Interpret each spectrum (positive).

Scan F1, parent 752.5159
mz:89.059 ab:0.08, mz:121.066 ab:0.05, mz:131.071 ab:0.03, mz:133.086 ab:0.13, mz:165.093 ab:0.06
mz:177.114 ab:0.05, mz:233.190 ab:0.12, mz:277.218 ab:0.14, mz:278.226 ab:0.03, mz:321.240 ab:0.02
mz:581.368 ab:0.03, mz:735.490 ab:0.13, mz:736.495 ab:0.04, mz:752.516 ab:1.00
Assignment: Ion formula C38H74NO13+; adduct and structure open. Observed at 13.1 min.

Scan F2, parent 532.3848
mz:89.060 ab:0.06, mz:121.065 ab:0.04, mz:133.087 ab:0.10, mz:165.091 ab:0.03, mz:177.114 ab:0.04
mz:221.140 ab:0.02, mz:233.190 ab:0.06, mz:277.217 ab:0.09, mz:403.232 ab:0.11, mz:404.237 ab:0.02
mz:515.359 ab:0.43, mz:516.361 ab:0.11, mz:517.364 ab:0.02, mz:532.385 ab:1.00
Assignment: Ion formula C28H54NO8+; adduct and structure open. Class: Benzene and substituted derivatives. Observed at 12.5 min.

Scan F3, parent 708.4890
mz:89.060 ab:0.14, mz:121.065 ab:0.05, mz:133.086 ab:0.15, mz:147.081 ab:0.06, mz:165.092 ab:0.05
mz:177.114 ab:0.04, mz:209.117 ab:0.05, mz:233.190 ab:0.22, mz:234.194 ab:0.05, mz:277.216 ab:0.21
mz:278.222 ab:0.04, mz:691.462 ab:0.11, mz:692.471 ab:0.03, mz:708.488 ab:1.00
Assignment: Ion C36H70NO12+, likely [M+NH4]+ of C36H66O12; structure open. Observed at 13.6 min.
Candidates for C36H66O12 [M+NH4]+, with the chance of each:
0.51 Octoxynol-11, CC(C)(C)CC(C)(C)c1ccc(OCCOCCOCCOCCOCCOCCOCCOCCOCCOCCOCCO)cc1
0.11 CCCCCCCCc1ccc(OCCOCCOCCOCCOCCOCCOCCOCCOCCOCCOCCO)cc1
0.38 none of these

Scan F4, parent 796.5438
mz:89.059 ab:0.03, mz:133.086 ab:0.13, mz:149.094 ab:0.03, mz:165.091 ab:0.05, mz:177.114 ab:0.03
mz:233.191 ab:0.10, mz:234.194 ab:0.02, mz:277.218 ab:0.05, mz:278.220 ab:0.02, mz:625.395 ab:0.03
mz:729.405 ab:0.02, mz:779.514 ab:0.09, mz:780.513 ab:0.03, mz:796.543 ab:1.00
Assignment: Ion formula C40H78NO14+; adduct and structure open. Observed at 11.5 min.

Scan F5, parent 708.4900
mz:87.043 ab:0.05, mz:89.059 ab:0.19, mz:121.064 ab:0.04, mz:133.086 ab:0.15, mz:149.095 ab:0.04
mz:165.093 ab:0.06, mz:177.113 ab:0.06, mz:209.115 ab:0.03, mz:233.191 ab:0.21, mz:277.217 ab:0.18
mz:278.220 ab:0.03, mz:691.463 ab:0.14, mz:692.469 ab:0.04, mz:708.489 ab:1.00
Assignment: Ion C36H70NO12+, likely [M+NH4]+ of C36H66O12; structure open. Observed at 13.6 min.
Candidates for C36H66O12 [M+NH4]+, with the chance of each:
0.51 Octoxynol-11, CC(C)(C)CC(C)(C)c1ccc(OCCOCCOCCOCCOCCOCCOCCOCCOCCOCCOCCO)cc1
0.11 CCCCCCCCc1ccc(OCCOCCOCCOCCOCCOCCOCCOCCOCCOCCOCCO)cc1
0.38 none of these

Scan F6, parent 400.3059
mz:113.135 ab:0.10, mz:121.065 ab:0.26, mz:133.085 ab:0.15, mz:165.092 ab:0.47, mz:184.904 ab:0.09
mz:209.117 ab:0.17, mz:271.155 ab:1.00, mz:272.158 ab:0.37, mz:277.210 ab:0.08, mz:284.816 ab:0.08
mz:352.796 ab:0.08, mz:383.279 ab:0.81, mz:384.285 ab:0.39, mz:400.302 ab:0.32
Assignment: Ion formula C22H42NO5+; adduct and structure open. Observed at 13.1 min.

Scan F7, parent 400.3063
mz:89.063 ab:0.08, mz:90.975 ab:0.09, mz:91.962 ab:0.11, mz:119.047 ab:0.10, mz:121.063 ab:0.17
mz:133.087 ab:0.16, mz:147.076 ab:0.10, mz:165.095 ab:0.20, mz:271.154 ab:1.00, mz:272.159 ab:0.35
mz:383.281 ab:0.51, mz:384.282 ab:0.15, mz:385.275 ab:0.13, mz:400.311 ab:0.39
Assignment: Ion formula C22H42NO5+; adduct and structure open. Observed at 11.9 min.

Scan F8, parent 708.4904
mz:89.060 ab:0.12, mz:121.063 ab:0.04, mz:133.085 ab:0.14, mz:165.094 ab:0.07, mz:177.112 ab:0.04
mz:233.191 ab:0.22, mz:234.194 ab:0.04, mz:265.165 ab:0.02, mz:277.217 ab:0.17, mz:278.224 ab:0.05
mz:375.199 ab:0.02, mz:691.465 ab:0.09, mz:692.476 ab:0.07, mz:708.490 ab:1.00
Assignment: Ion C36H70NO12+, likely [M+NH4]+ of C36H66O12; structure open. Observed at 12.5 min.
Candidates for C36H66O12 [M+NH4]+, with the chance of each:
0.51 Octoxynol-11, CC(C)(C)CC(C)(C)c1ccc(OCCOCCOCCOCCOCCOCCOCCOCCOCCOCCOCCO)cc1
0.11 CCCCCCCCc1ccc(OCCOCCOCCOCCOCCOCCOCCOCCOCCOCCOCCO)cc1
0.38 none of these

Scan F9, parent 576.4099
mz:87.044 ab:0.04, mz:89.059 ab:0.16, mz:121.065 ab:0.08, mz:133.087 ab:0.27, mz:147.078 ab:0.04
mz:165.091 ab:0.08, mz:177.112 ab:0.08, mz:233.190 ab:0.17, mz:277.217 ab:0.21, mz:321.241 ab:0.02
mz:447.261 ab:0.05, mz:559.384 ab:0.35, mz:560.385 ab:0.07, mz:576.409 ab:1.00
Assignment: Ion formula C30H58NO9+; adduct and structure open. Class: Benzene and substituted derivatives. Observed at 11.1 min.

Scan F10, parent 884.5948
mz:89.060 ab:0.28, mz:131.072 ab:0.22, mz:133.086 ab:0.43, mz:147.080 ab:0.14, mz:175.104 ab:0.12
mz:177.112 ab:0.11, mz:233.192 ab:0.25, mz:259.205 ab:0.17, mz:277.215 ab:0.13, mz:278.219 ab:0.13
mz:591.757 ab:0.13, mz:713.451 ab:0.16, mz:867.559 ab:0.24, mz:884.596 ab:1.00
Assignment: Unknown. Observed at 11.6 min.

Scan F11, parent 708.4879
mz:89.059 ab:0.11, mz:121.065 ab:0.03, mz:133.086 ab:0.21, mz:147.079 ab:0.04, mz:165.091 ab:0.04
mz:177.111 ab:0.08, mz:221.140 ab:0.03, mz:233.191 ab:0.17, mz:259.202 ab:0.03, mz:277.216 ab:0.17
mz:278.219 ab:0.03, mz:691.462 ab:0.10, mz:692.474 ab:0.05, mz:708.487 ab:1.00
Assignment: Ion C36H70NO12+, likely [M+NH4]+ of C36H66O12; structure open. Observed at 13.0 min.
Candidates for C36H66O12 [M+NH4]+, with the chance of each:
0.51 Octoxynol-11, CC(C)(C)CC(C)(C)c1ccc(OCCOCCOCCOCCOCCOCCOCCOCCOCCOCCOCCO)cc1
0.11 CCCCCCCCc1ccc(OCCOCCOCCOCCOCCOCCOCCOCCOCCOCCOCCO)cc1
0.38 none of these

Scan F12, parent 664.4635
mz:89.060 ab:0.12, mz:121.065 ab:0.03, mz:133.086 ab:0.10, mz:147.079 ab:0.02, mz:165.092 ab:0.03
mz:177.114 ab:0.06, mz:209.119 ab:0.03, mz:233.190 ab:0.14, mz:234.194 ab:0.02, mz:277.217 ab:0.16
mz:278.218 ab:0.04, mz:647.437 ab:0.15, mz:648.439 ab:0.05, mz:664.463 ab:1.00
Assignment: Ion formula C34H66NO11+; adduct and structure open. Class: Benzene and substituted derivatives. Observed at 13.6 min.

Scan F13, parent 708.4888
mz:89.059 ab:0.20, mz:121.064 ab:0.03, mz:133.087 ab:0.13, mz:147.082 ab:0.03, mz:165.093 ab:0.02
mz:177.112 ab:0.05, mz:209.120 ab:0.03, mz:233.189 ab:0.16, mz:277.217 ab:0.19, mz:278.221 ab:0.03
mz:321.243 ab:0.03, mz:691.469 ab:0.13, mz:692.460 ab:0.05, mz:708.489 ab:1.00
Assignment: Ion formula C36H70NO12+; adduct and structure open. Observed at 13.0 min.

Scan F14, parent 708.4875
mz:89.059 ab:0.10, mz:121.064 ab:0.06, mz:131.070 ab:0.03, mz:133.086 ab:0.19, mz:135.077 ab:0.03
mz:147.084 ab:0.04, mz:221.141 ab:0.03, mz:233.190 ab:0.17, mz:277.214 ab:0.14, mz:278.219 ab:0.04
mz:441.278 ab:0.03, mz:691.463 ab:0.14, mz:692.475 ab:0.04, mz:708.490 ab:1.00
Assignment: Ion C36H70NO12+, likely [M+NH4]+ of C36H66O12; structure open. Observed at 11.3 min.
Candidates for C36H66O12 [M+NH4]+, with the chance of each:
0.51 Octoxynol-11, CC(C)(C)CC(C)(C)c1ccc(OCCOCCOCCOCCOCCOCCOCCOCCOCCOCCOCCO)cc1
0.11 CCCCCCCCc1ccc(OCCOCCOCCOCCOCCOCCOCCOCCOCCOCCOCCO)cc1
0.38 none of these

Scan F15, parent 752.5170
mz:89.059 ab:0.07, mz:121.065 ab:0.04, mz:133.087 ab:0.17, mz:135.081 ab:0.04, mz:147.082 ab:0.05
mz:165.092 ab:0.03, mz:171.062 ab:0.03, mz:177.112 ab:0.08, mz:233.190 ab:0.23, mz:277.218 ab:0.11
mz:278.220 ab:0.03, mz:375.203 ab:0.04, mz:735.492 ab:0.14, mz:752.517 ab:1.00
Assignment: Ion formula C38H74NO13+; adduct and structure open. Observed at 11.5 min.

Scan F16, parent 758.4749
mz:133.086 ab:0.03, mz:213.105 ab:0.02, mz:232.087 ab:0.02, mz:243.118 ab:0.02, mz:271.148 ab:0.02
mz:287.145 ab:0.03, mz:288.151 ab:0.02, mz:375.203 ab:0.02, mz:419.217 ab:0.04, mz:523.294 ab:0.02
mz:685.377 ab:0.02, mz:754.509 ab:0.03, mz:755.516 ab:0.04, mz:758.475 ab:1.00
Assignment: Unknown. Observed at 12.0 min.

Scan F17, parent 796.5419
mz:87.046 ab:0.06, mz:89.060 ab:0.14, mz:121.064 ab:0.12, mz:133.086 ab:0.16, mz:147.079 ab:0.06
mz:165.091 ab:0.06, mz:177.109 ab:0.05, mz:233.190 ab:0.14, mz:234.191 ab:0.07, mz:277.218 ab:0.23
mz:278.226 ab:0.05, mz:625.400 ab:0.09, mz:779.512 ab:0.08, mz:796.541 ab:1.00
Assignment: Ion formula C40H78NO14+; adduct and structure open. Observed at 13.7 min.

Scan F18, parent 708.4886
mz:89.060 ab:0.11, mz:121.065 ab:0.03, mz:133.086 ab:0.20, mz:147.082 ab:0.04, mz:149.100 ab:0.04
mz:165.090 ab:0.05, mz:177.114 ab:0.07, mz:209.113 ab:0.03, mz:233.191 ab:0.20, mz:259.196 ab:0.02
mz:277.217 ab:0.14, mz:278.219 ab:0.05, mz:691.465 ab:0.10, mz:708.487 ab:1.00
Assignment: Ion formula C36H70NO12+; adduct and structure open. Observed at 11.9 min.

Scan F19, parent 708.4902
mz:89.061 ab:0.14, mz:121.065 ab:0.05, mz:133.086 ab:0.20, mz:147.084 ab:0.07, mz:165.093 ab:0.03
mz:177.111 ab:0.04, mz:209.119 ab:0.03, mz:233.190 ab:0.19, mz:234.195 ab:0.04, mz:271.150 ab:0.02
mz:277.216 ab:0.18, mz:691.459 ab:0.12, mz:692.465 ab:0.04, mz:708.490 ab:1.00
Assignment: Ion C36H70NO12+, likely [M+NH4]+ of C36H66O12; structure open. Observed at 11.8 min.
Candidates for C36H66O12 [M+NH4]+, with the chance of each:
0.56 Octoxynol-11, CC(C)(C)CC(C)(C)c1ccc(OCCOCCOCCOCCOCCOCCOCCOCCOCCOCCOCCO)cc1
0.08 CCCCCCCCc1ccc(OCCOCCOCCOCCOCCOCCOCCOCCOCCOCCOCCO)cc1
0.36 none of these

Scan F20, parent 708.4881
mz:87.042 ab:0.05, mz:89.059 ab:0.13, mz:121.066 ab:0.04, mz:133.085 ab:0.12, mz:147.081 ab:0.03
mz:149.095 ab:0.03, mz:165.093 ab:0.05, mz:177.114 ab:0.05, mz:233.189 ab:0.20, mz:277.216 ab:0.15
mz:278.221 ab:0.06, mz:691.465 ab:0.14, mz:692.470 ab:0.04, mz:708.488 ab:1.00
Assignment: Ion formula C36H70NO12+; adduct and structure open. Observed at 13.0 min.

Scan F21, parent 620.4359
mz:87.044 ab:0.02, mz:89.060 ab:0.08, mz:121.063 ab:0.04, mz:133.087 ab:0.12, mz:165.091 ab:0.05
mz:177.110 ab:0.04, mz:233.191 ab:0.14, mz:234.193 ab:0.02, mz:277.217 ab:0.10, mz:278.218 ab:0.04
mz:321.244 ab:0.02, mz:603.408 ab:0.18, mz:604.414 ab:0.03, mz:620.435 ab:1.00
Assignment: Ion formula C32H62NO10+; adduct and structure open. Class: Benzene and substituted derivatives. Observed at 11.3 min.

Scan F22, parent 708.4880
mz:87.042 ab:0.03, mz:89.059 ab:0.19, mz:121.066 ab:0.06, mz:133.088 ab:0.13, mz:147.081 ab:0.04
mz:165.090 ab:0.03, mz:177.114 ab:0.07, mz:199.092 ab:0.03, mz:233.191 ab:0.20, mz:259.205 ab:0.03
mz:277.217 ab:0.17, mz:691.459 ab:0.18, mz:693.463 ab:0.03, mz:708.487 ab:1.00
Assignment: Ion formula C36H70NO12+; adduct and structure open. Observed at 12.4 min.

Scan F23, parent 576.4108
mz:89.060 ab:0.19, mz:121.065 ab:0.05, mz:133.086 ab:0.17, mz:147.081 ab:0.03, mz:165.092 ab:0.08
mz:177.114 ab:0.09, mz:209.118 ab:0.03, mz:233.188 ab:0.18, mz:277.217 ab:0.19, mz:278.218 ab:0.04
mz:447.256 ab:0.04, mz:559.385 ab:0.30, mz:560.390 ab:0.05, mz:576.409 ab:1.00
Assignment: Ion formula C30H58NO9+; adduct and structure open. Class: Benzene and substituted derivatives. Observed at 11.2 min.

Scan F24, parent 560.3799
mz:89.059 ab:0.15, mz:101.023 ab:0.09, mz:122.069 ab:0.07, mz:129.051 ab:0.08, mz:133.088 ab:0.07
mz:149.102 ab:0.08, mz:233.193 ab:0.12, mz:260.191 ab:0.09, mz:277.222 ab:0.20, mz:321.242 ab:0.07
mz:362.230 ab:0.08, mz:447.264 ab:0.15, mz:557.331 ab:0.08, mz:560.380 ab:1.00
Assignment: Not annotated. Observed at 12.8 min.

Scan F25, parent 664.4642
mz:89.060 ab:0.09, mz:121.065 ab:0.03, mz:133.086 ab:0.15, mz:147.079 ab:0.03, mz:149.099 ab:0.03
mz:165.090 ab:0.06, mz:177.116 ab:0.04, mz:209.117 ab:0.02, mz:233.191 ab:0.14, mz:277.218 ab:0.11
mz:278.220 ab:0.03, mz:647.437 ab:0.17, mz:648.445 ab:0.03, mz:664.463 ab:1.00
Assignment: Ion formula C34H66NO11+; adduct and structure open. Class: Benzene and substituted derivatives. Observed at 12.5 min.

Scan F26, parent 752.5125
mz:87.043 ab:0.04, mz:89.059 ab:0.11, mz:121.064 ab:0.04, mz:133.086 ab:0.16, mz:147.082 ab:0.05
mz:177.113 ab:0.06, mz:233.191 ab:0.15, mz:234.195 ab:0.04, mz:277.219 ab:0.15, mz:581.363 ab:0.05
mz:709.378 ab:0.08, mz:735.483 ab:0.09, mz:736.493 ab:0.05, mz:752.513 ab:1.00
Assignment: Ion formula C38H74NO13+; adduct and structure open. Observed at 13.7 min.

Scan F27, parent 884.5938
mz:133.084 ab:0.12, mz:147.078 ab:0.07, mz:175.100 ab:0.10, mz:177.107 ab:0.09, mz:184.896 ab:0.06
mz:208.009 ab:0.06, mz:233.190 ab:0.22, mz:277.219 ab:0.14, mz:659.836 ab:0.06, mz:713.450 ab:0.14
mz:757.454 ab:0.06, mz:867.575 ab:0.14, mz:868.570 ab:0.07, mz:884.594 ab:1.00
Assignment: Unknown. Observed at 11.7 min.

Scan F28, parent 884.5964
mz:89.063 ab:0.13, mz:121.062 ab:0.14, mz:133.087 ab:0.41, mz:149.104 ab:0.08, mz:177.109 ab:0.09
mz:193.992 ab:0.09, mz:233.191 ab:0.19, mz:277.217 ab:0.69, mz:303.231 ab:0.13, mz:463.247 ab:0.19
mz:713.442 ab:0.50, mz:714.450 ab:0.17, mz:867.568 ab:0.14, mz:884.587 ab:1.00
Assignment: No annotation. Observed at 12.2 min.

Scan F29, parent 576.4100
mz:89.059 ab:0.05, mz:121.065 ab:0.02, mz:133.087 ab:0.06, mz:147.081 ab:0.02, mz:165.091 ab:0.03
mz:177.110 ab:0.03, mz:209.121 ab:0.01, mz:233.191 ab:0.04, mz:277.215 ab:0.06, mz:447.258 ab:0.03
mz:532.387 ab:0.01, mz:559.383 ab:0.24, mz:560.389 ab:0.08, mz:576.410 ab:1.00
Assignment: Ion formula C30H58NO9+; adduct and structure open. Class: Benzene and substituted derivatives. Observed at 11.3 min.

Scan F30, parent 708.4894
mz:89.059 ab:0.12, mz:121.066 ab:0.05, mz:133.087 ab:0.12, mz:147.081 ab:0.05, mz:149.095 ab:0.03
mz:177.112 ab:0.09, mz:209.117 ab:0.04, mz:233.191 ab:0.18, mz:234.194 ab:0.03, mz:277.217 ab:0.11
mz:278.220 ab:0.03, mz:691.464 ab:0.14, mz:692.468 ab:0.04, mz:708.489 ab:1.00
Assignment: Ion formula C36H70NO12+; adduct and structure open. Observed at 12.4 min.

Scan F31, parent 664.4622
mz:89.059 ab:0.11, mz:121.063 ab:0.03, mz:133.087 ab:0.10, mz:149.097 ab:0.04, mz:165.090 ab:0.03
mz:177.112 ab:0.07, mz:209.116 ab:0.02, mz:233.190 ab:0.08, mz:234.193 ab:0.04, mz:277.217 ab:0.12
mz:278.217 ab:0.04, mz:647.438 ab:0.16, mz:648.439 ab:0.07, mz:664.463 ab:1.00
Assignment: Ion formula C34H66NO11+; adduct and structure open. Class: Benzene and substituted derivatives. Observed at 11.3 min.

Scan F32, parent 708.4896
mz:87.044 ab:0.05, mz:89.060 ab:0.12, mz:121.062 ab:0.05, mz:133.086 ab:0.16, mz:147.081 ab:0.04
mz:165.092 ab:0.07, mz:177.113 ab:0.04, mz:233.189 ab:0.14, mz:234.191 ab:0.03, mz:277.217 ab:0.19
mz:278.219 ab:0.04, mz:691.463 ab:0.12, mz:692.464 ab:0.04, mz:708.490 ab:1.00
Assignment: Ion formula C36H70NO12+; adduct and structure open. Observed at 14.1 min.

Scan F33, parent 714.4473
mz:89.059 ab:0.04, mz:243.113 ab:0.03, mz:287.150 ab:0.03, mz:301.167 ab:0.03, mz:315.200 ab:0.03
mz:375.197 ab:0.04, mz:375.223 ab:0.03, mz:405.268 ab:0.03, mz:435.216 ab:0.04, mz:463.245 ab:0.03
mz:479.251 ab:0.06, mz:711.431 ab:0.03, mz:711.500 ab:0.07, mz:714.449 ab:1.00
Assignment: Not annotated. Observed at 11.1 min.

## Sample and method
Source: Citrus sinensis
Instrument: maXis 4G
Study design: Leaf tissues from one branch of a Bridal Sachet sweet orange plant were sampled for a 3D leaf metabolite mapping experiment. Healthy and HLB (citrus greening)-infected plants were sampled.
Material: leaf
Extract: ethanol (100%)
Study: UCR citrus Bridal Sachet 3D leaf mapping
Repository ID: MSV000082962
